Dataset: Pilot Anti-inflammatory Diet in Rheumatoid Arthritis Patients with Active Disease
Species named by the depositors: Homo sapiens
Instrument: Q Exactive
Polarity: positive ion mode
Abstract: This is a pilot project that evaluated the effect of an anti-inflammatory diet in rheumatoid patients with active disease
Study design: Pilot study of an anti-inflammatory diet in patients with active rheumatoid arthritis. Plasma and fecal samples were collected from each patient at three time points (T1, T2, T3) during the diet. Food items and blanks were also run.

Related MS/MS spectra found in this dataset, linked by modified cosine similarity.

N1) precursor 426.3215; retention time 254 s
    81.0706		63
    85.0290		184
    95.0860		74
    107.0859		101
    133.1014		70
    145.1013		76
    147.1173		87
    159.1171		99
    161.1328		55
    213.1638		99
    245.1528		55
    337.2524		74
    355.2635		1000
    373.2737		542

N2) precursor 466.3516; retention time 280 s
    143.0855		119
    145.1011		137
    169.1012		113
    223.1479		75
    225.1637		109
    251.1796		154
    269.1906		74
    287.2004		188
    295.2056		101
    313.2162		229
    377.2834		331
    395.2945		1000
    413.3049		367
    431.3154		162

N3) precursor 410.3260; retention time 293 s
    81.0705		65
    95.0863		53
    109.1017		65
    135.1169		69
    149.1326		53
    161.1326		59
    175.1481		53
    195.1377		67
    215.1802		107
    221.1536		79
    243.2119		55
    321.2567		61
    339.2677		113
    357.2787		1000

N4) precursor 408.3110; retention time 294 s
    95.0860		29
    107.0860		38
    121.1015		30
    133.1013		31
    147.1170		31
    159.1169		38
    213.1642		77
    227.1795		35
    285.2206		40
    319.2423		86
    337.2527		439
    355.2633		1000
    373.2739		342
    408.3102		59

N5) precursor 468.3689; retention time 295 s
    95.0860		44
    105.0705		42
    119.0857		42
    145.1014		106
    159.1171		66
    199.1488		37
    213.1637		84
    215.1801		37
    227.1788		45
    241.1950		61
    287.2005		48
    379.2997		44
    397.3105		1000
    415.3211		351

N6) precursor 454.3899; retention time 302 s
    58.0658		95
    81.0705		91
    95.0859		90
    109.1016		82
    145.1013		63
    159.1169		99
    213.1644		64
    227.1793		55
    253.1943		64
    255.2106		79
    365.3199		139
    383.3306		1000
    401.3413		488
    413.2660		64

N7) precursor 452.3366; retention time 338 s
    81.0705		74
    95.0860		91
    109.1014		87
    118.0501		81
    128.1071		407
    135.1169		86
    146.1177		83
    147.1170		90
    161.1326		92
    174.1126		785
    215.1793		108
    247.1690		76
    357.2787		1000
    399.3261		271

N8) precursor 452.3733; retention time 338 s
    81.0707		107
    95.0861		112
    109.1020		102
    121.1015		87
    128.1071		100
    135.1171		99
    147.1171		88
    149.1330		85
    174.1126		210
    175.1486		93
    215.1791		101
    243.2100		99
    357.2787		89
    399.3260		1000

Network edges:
N8 vs N3: delta m/z 42.0473, +C3H6
N3 vs N4: delta m/z 2.0150, +H2
N7 vs N3: delta m/z 42.0106, +C2H2O
N5 vs N4: delta m/z 60.0579, +C3H8O
N1 vs N4: delta m/z 18.0105, +H2O
N2 vs N4: delta m/z 58.0406, +C3H6O
N5 vs N6: delta m/z 13.9790, +O -H2

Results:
N3: [M+NH4]+ of C24H40O4: ChenoDeoxyCholic acid, CC(CCC(=O)O)C1CCC2C3C(O)CC4CC(O)CCC4(C)C3CCC12C, or an isomer much like it. Likely class: Steroids and steroid derivatives.
N8: Composition C27H50NO4+; not identified further. Likely class: Steroids and steroid derivatives.
N4: Composition C24H42NO4+; not identified further. Likely class: Steroids and steroid derivatives.
N7: Fragment formulas: 357.2787 C24H37O2+, 215.1793 C16H23+, 174.1126 C8H16NO3+, 161.1326 C12H17+, 147.1170 C11H15+, 95.0860 C7H11+. Tentative composition C26H46NO5+. Likely class: Steroids and steroid derivatives.
N5: Level 2: trihydroxycholestanoic acid | C27H46O5 | [M+NH4]+ | CC(CCCC(C)C1CCC2C3C(O)CC4CC(O)CCC4(C)C3CC(O)C12C)C(=O)O. (Steroids and steroid derivatives)
N1: Assigned ions: 373.2737 C24H37O3+, 355.2635 C24H35O2+. Composition C24H44NO5+; not identified further. Likely class: Steroids and steroid derivatives.
N2: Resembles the [M+NH4]+ spectrum of trihydroxycholestanoic acid (CC(CCCC(C)C1CCC2C3C(O)CC4CC(O)CCC4(C)C3CC(O)C12C)C(=O)O, m/z 468.3684); the precursor differs by -H2. Ion C27H48NO5+, neutral C27H44O5. The scaffold is a hypothesis.
N6: Composition C27H52NO4+; not identified further. Likely class: Steroids and steroid derivatives.
